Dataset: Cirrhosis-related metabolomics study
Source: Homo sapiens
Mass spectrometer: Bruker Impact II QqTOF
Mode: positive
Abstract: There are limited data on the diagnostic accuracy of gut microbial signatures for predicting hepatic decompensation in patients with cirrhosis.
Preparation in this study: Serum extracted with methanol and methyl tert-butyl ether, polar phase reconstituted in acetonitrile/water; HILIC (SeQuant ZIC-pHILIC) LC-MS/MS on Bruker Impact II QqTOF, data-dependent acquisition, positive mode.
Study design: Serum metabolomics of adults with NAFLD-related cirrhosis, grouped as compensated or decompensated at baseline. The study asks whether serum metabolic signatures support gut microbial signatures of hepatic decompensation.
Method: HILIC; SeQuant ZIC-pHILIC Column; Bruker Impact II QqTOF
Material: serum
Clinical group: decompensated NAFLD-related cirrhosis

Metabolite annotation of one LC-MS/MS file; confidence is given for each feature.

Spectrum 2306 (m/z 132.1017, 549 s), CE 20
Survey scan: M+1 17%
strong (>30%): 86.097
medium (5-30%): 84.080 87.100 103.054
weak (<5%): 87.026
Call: C6H14NO2+; most likely C6H13NO2 as [M+H]+. No structure assigned. Class: Carboxylic acids and derivatives.
Fragment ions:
- 86.097 C5H12N+ (loss of CH2O2)
- 84.080 C5H10N+ (loss of CH4O2)
Candidates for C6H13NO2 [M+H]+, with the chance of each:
- Leucine, CC(C)CC(N)C(=O)O 0.21
- Isoleucine, CCC(C)C(N)C(=O)O 0.07
- N-Methylvaline, CNC(C(=O)O)C(C)C 0.04
- other 0.68

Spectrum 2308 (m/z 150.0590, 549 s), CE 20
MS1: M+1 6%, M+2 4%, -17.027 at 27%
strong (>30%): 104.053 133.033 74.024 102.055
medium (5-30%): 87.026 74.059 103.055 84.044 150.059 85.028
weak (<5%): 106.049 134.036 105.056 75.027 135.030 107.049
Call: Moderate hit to Methionine, CSCCC(N)C(=O)O; C5H11NO2S as [M+H]+. The formula is firmer than the structure. (Organic acids and derivatives / Carboxylic acids and derivatives).
Fragment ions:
- 150.059 C5H12NO2S+ precursor
- 133.033 C5H9O2S+ (loss of NH3)
- 104.053 C4H10NS+ (loss of CH2O2)
- 102.055 C4H8NO2+ (loss of CH4S)
- 87.026 C4H7S+ (loss of CH5NO2)
- 85.028 C4H5O2+ (loss of CH7NS)
- 84.044 C4H6NO+ (loss of CH6OS)
- 74.059 C3H8NO+ (loss of C2H4OS)
- 74.024 C2H4NO2+ (loss of C3H8S)

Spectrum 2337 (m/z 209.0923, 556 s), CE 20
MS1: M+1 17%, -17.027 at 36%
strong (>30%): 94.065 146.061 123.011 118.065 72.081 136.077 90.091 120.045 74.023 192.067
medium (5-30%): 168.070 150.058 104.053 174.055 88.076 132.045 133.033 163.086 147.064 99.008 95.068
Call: [M+H]+ of C10H12N2O3: Kynurenine, Nc1ccccc1C(=O)CC(N)C(=O)O. Class: Organooxygen compounds.
Fragment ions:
- 192.067 C10H10NO3+ (loss of NH3)
- 174.055 C10H8NO2+ (loss of H2O + NH3)
- 163.086 C9H11N2O+ (loss of CH2O2)
- 146.061 C9H8NO+ (loss of CH5NO2)
- 136.077 C8H10NO+ (piece *CC(=O)c1ccccc1N)
- 132.045 C8H6NO+ (loss of C2H7NO2)
- 120.045 C7H6NO+ (piece *C(=O)c1ccccc1N)
- 118.065 C8H8N+ (loss of C2H5NO3)
- 99.008 C4H3O3+ (loss of C6H10N2)
- 94.065 C6H8N+ (piece *c1ccccc1N)
- 88.076 C4H10NO+ (loss of C6H3NO2)
- 74.023 C2H4NO2+ (loss of C8H9NO)
- 72.081 C4H10N+ (loss of C6H3NO3)
Candidates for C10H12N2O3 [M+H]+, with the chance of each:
- Kynurenine, Nc1ccccc1C(=O)CC(N)C(=O)O 1.00
- other 0.00

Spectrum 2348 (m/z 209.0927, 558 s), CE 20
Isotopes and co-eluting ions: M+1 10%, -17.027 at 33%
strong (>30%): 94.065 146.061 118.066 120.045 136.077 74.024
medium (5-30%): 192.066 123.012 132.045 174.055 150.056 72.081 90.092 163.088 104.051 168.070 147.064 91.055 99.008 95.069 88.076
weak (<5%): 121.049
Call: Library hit: Kynurenine; C10H12N2O3; [M+H]+; Nc1ccccc1C(=O)CC(N)C(=O)O. (Organic oxygen compounds / Organooxygen compounds).
Fragment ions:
- 192.066 C10H10NO3+ (loss of NH3)
- 174.055 C10H8NO2+ (loss of H2O + NH3)
- 150.056 C8H8NO2+ (loss of C2H5NO)
- 146.061 C9H8NO+ (loss of CH5NO2)
- 136.077 C8H10NO+ (piece *CC(=O)c1ccccc1N)
- 132.045 C8H6NO+ (loss of C2H7NO2)
- 120.045 C7H6NO+ (piece *C(=O)c1ccccc1N)
- 118.066 C8H8N+ (loss of C2H5NO3)
- 99.008 C4H3O3+ (loss of C6H10N2)
- 94.065 C6H8N+ (piece *c1ccccc1N)
- 74.024 C2H4NO2+ (loss of C8H9NO)

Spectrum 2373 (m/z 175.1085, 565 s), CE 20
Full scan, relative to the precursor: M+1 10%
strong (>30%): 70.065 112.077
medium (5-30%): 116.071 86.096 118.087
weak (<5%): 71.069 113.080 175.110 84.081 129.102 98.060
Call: The ion is C7H15N2O3+. Class: Carboxylic acids and derivatives.
Fragment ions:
- 175.110 C7H15N2O3+ precursor
- 118.087 C5H12NO2+ (loss of C2H3NO)
- 116.071 C5H10NO2+ (loss of C2H5NO)
- 112.077 C6H10NO+ (loss of CH5NO2)
- 86.096 C5H12N+ (loss of C2H3NO3)
- 70.065 C4H8N+ (loss of C3H7NO3)
Candidates, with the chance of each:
- N-acetylproline, CC(=O)N1CCCC1C(=O)O as [M+NH4]+ 0.21
- N-Alpha-Acetyl-Ornithine, CC(=O)NC(CCCN)C(=O)O as [M+H]+ 0.07
- other 0.72

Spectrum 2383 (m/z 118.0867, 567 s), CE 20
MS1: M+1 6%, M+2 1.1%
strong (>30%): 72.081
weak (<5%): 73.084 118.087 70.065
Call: The ion is C5H12NO2+. Class: Carboxylic acids and derivatives.
Fragment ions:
- 118.087 C5H12NO2+ precursor
- 72.081 C4H10N+ (loss of CH2O2)

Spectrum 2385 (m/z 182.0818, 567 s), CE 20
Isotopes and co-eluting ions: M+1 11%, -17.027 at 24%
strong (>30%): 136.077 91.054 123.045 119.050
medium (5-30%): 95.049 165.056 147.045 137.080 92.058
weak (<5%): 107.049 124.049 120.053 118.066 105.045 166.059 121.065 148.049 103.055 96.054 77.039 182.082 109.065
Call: Neutral formula C9H11NO3 ([M+H]+); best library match Tyrosine, SMILES NC(Cc1ccc(O)cc1)C(=O)O. (Organic acids and derivatives / Carboxylic acids and derivatives).
Fragment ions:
- 182.082 C9H12NO3+ precursor
- 165.056 C9H9O3+ (loss of NH3)
- 147.045 C9H7O2+ (loss of H2O + NH3)
- 136.077 C8H10NO+ (loss of CH2O2)
- 123.045 C7H7O2+ (loss of C2H5NO)
- 121.065 C8H9O+ (loss of CH3NO2)
- 119.050 C8H7O+ (loss of CH5NO2)
- 118.066 C8H8N+ (loss of CH2O2 + H2O)
- 109.065 C7H9O+ (loss of C2H3NO2)
- 107.049 C7H7O+ (loss of C2H5NO2)
- 103.055 C8H7+ (loss of CH5NO3)
- 95.049 C6H7O+ (loss of C3H5NO2)
- 91.054 C7H7+ (loss of C2H5NO3)

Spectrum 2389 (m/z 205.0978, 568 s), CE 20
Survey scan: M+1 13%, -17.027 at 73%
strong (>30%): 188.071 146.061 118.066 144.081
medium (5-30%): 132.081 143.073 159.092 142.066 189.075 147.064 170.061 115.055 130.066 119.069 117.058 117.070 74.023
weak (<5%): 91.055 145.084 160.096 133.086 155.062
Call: [M+H]+ of Tryptophan (C11H12N2O2); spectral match. NC(Cc1c[nH]c2ccccc12)C(=O)O. Compound class: Organoheterocyclic compounds > Indoles and derivatives.
Fragment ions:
- 188.071 C11H10NO2+ (loss of NH3)
- 170.061 C11H8NO+ (loss of H2O + NH3)
- 159.092 C10H11N2+ tryptophan immonium
- 146.061 C9H8NO+ (loss of C2H5NO)
- 144.081 C10H10N+ (loss of CH3NO2)
- 142.066 C10H8N+ (loss of CH5NO2)
- 132.081 C9H10N+ (piece *Cc1c[nH]c2ccccc12)
- 130.066 C9H8N+ indolylmethyl (quinolinium)
- 118.066 C8H8N+ (piece *c1c[nH]c2ccccc12)
- 117.070 C9H9+ (loss of C2H4N2O2)
- 115.055 C9H7+ (loss of C2H6N2O2)
- 91.055 C7H7+ (loss of C4H6N2O2)
- 74.023 C2H4NO2+ (loss of C9H9N)

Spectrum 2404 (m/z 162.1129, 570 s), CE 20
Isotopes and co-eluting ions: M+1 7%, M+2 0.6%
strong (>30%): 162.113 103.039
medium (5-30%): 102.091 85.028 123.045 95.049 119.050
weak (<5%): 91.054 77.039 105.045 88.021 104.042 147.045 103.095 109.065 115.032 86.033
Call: The ion is C7H16NO3+.
Fragment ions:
- 162.113 C7H16NO3+ precursor
- 103.039 C4H7O3+ (loss of C3H9N)
- 102.091 C5H12NO+ (loss of C2H4O2)
- 95.049 C6H7O+ (loss of CH9NO2)
- 91.054 C7H7+ (loss of H9NO3)
- 85.028 C4H5O2+ (loss of C3H11NO)
- 77.039 C6H5+ (loss of CH11NO3)

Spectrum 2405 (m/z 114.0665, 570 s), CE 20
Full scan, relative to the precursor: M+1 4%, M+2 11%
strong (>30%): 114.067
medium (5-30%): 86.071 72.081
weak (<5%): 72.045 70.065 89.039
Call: The ion is C4H8N3O+. Possibly formed in the source.
Fragment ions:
- 114.067 C4H8N3O+ precursor
- 86.071 C3H8N3+ (loss of CO)
- 72.045 C3H6NO+ (loss of CH2N2)

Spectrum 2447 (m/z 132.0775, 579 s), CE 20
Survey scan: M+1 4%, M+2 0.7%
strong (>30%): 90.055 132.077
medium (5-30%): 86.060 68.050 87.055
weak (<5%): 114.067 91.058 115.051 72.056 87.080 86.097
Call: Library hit: Creatine; C4H9N3O2; [M+H]+; CN(CC(=O)O)C(=N)N. A positional isomer or stereoisomer could give the same spectrum. (Organic acids and derivatives / Carboxylic acids and derivatives).
Fragment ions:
- 132.077 C4H10N3O2+ precursor
- 115.051 C4H7N2O2+ (loss of NH3)
- 114.067 C4H8N3O+ (loss of H2O)
- 90.055 C3H8NO2+ (loss of CH2N2)
- 87.055 C3H7N2O+ (loss of CH3NO)

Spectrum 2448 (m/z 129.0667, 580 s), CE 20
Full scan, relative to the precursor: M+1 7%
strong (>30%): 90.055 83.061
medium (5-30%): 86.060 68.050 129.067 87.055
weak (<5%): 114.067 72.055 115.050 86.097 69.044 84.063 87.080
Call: C5H9N2O2+; most likely C5H8N2O2 as [M+H]+. No structure assigned. Class: Carboxylic acids and derivatives.
Fragment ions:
- 129.067 C5H9N2O2+ precursor
- 90.055 C3H8NO2+ (loss of C2HN)
- 87.055 C3H7N2O+ (loss of C2H2O)
- 86.060 C4H8NO+ (loss of HNCO)
- 83.061 C4H7N2+ (loss of CH2O2)
- 68.050 C4H6N+ (loss of CH3NO2)
Candidates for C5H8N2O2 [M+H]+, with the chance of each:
- 2-Amino-4-cyanobutanoic acid, N#CCCC(N)C(=O)O 0.07
- 3-methyl-4,5-dihydro-1H-pyrazole-5-carboxylic acid, CC1=NNC(C(=O)O)C1 0.04
- 1,4,5,6-tetrahydropyridazine-6-carboxylic acid, O=C(O)C1CCC=NN1 0.04
- other 0.85

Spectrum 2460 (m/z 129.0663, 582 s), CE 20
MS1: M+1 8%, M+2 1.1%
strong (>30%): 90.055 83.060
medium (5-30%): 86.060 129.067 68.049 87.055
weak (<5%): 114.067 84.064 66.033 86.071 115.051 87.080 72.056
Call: C5H9N2O2+; most likely C5H8N2O2 as [M+H]+. No structure assigned. Class: Carboxylic acids and derivatives.
Fragment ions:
- 129.067 C5H9N2O2+ precursor
- 90.055 C3H8NO2+ (loss of C2HN)
- 87.055 C3H7N2O+ (loss of C2H2O)
- 86.060 C4H8NO+ (loss of HNCO)
- 83.060 C4H7N2+ (loss of CH2O2)
- 68.049 C4H6N+ (loss of CH3NO2)
Candidates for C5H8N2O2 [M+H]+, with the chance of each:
- 2-Amino-4-cyanobutanoic acid, N#CCCC(N)C(=O)O 0.07
- 3-methyl-4,5-dihydro-1H-pyrazole-5-carboxylic acid, CC1=NNC(C(=O)O)C1 0.04
- 1,4,5,6-tetrahydropyridazine-6-carboxylic acid, O=C(O)C1CCC=NN1 0.04
- other 0.85

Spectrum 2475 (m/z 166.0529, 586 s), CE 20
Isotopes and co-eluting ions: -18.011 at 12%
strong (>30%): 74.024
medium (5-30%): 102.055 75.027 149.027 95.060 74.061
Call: Level 2: Methionine sulfoxide | C5H11NO3S | [M+H]+ | CS(=O)CCC(N)C(=O)O Isomers are not excluded. (Organic acids and derivatives > Carboxylic acids and derivatives).
Fragment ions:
- 149.027 C5H9O3S+ (loss of NH3)
- 102.055 C4H8NO2+ (piece *CCC(N)C(=O)O)
- 74.061 C3H8NO+ (loss of C2H4O2S)
- 74.024 C2H4NO2+ (loss of C3H8OS)

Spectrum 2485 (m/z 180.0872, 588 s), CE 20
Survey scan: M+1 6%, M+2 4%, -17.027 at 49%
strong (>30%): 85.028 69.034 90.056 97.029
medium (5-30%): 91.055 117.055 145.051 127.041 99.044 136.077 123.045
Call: The ion is C6H14NO5+.
Fragment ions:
- 145.051 C6H9O4+ (loss of H2O + NH3)
- 117.055 C5H9O3+ (loss of CH5NO2)
- 99.044 C5H7O2+ (loss of CH7NO3)
- 97.029 C5H5O2+ (loss of CH9NO3)
- 90.056 C3H8NO2+ (loss of C3H6O3)
- 85.028 C4H5O2+ (loss of C2H9NO3)
- 69.034 C4H5O+ (loss of C2H9NO4)
Candidates, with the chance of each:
- 2-amino-6-(hydroxymethyl)oxane-3,4,5-triol, NC1OC(CO)C(O)C(O)C1O as [M+H]+ 0.18
- 1,6-anhydro-b-glucose, OC1C2COC(O2)C(O)C1O as [M+NH4]+ 0.14
- 2-amino-2,5-bis(hydroxymethyl)oxolane-3,4-diol, NC1(CO)OC(CO)C(O)C1O as [M+H]+ 0.07
- Glucosamine, NC1C(O)OC(CO)C(O)C1O as [M+H]+ 0.07
- 3-amino-3-deoxy-glucopyranose, NC1C(O)C(O)OC(CO)C1O as [M+H]+ 0.07
- other 0.47

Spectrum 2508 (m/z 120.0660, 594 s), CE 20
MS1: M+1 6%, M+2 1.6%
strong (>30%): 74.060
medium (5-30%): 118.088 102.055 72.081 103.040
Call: C4H10NO3+; most likely C4H9NO3 as [M+H]+. No structure assigned. Class: Carboxylic acids and derivatives.
Fragment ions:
- 103.040 C4H7O3+ (loss of NH3)
- 102.055 C4H8NO2+ (loss of H2O)
- 74.060 C3H8NO+ (loss of CH2O2)
Candidates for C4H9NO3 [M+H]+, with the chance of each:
- threonine, CC(O)C(N)C(=O)O 0.30
- alpha-Methylserine, CC(N)(CO)C(=O)O 0.09
- 2,2-dihydroxy-N-methylpropanamide, CNC(=O)C(C)(O)O 0.05
- other 0.56

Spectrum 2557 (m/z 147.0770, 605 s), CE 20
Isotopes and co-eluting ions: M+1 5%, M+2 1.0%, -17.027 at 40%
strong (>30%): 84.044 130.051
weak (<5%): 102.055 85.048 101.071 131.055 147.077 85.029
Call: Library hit: Glutamine; C5H10N2O3; [M+H]+; N=C(O)CCC(N)C(=O)O. Class: Organic acids and derivatives / Carboxylic acids and derivatives.
Fragment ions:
- 147.077 C5H11N2O3+ precursor
- 130.051 C5H8NO3+ (loss of NH3)
- 102.055 C4H8NO2+ (loss of CH3NO)
- 101.071 C4H9N2O+ (loss of CH2O2)
- 85.029 C4H5O2+ (loss of CH6N2O)
- 84.044 C4H6NO+ (loss of CH5NO2)

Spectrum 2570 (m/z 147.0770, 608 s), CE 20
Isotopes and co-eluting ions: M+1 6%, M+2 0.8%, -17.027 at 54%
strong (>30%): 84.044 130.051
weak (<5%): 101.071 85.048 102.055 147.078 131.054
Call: [M+H]+ of C5H10N2O3: Glutamine, NC(=O)CCC(N)C(=O)O. Class: Carboxylic acids and derivatives.
Fragment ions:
- 147.078 C5H11N2O3+ precursor
- 130.051 C5H8NO3+ (loss of NH3)
- 84.044 C4H6NO+ (loss of CH5NO2)
Candidates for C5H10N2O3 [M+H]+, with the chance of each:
- Glutamine, NC(=O)CCC(N)C(=O)O 0.91
- other 0.09

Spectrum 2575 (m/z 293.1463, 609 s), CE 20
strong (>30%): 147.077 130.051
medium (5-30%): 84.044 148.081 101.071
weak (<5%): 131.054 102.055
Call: The ion is C10H21N4O6+. Class: Carboxylic acids and derivatives.
Fragment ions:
- 147.077 C5H11N2O3+ (loss of C5H10N2O3)
- 130.051 C5H8NO3+ (loss of C5H13N3O3)
- 101.071 C4H9N2O+ (loss of C6H12N2O5)
- 84.044 C4H6NO+

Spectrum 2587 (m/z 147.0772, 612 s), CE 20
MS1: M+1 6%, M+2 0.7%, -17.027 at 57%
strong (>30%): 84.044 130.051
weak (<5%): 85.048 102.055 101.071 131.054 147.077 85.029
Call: Putatively Glutamine (C5H10N2O3, [M+H]+): N=C(O)CCC(N)C(=O)O Stereochemistry is not determined. Compound class: Carboxylic acids and derivatives.
Fragment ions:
- 147.077 C5H11N2O3+ precursor
- 130.051 C5H8NO3+ (loss of NH3)
- 102.055 C4H8NO2+ (loss of CH3NO)
- 101.071 C4H9N2O+ (loss of CH2O2)
- 85.029 C4H5O2+ (loss of CH6N2O)
- 84.044 C4H6NO+ (loss of CH5NO2)

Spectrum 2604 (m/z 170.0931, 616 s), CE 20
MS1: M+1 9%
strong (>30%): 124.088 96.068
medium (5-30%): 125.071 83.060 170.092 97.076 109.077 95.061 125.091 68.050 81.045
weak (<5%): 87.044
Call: C7H11N3O2, seen as [M+H]+. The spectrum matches 1-Methyl-L-histidine, Cn1cnc(CC(N)C(=O)O)c1 (MSI level 2). The isomer 3-methylhistidine (Cn1cncc1CC(N)C(=O)O) fits about as well. Compound class: Organic acids and derivatives > Carboxylic acids and derivatives.
Fragment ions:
- 170.092 C7H12N3O2+ precursor
- 125.071 C6H9N2O+ (loss of CH3NO)
- 124.088 C6H10N3+ (loss of CH2O2)
- 109.077 C6H9N2+ (loss of CH3NO2)
- 97.076 C5H9N2+ (loss of C2H3NO2)
- 95.061 C5H7N2+ (loss of C2H5NO2)
- 83.060 C4H7N2+ (loss of C3H5NO2)
- 81.045 C4H5N2+ (loss of C3H7NO2)
- 68.050 C4H6N+ (loss of C3H6N2O2)

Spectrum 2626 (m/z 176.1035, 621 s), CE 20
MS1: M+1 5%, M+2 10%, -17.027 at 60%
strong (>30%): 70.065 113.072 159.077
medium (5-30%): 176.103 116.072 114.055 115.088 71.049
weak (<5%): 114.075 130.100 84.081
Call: Citrulline, C6H13N3O3, [M+H]+, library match (level 2). SMILES NC(=O)NCCCC(N)C(=O)O. Compound class: Organic acids and derivatives / Carboxylic acids and derivatives.
Fragment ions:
- 176.103 C6H14N3O3+ precursor
- 159.077 C6H11N2O3+ (loss of NH3)
- 116.072 C5H10NO2+ (piece *CCCC(N)C(=O)O)
- 115.088 C5H11N2O+ (loss of CH3NO2)
- 114.055 C5H8NO2+ (loss of CH6N2O)
- 113.072 C5H9N2O+ (loss of CH5NO2)
- 70.065 C4H8N+ (loss of C2H6N2O3)

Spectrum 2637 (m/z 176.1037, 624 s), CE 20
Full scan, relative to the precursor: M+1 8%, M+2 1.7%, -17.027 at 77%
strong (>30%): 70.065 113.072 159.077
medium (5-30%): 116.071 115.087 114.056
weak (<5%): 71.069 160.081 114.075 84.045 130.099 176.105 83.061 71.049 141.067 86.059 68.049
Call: [M+H]+ of Citrulline (C6H13N3O3); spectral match. NC(=O)NCCCC(N)C(=O)O Regioisomers cannot be ruled out by MS2. (Carboxylic acids and derivatives).
Fragment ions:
- 176.105 C6H14N3O3+ precursor
- 159.077 C6H11N2O3+ (loss of NH3)
- 116.071 C5H10NO2+ (piece *CCCC(N)C(=O)O)
- 115.087 C5H11N2O+ (loss of CH3NO2)
- 114.056 C5H8NO2+ (loss of CH6N2O)
- 113.072 C5H9N2O+ (loss of CH5NO2)
- 70.065 C4H8N+ (loss of C2H6N2O3)

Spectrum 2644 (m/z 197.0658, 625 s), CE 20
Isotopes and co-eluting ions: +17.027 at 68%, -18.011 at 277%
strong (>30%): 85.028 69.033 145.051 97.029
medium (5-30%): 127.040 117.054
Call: The ion is C6H13O7+. Class: Organooxygen compounds.
Fragment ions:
- 117.054 C5H9O3+ (loss of CH4O4)
- 97.029 C5H5O2+ (loss of CH8O5)
- 85.028 C4H5O2+ (loss of C2H8O5)
- 69.033 C4H5O+ (loss of C2H8O6)
Candidates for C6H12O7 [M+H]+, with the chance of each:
- 6-(hydroperoxymethyl)oxane-2,3,4,5-tetrol, OOCC1OC(O)C(O)C(O)C1O 0.14
- 2-hydroperoxy-6-(hydroxymethyl)oxane-3,4,5-triol, OCC1OC(OO)C(O)C(O)C1O 0.14
- 3-hydroperoxy-6-(hydroxymethyl)oxane-2,4,5-triol, OCC1OC(O)C(OO)C(O)C1O 0.08
- 1-(dioxiran-3-yl)pentane-1,2,3,4,5-pentol, OCC(O)C(O)C(O)C(O)C1OO1 0.05
- other 0.59

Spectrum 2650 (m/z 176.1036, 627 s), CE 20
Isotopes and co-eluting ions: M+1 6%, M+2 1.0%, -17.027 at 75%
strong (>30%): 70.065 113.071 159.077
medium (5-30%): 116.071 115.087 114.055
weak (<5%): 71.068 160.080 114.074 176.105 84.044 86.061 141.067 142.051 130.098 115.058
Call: Citrulline, C6H13N3O3, [M+H]+, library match (level 2). SMILES NC(=O)NCCCC(N)C(=O)O Regioisomers cannot be ruled out by MS2. (Organic acids and derivatives / Carboxylic acids and derivatives).
Fragment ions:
- 176.105 C6H14N3O3+ precursor
- 159.077 C6H11N2O3+ (loss of NH3)
- 141.067 C6H9N2O2+ (loss of H2O + NH3)
- 130.098 C5H12N3O+ (loss of CH2O2)
- 116.071 C5H10NO2+ (piece *CCCC(N)C(=O)O)
- 115.087 C5H11N2O+ (loss of CH3NO2)
- 114.055 C5H8NO2+ (loss of CH6N2O)
- 113.071 C5H9N2O+ (loss of CH5NO2)
- 86.061 C4H8NO+ (loss of C2H6N2O2)
- 70.065 C4H8N+ (loss of C2H6N2O3)
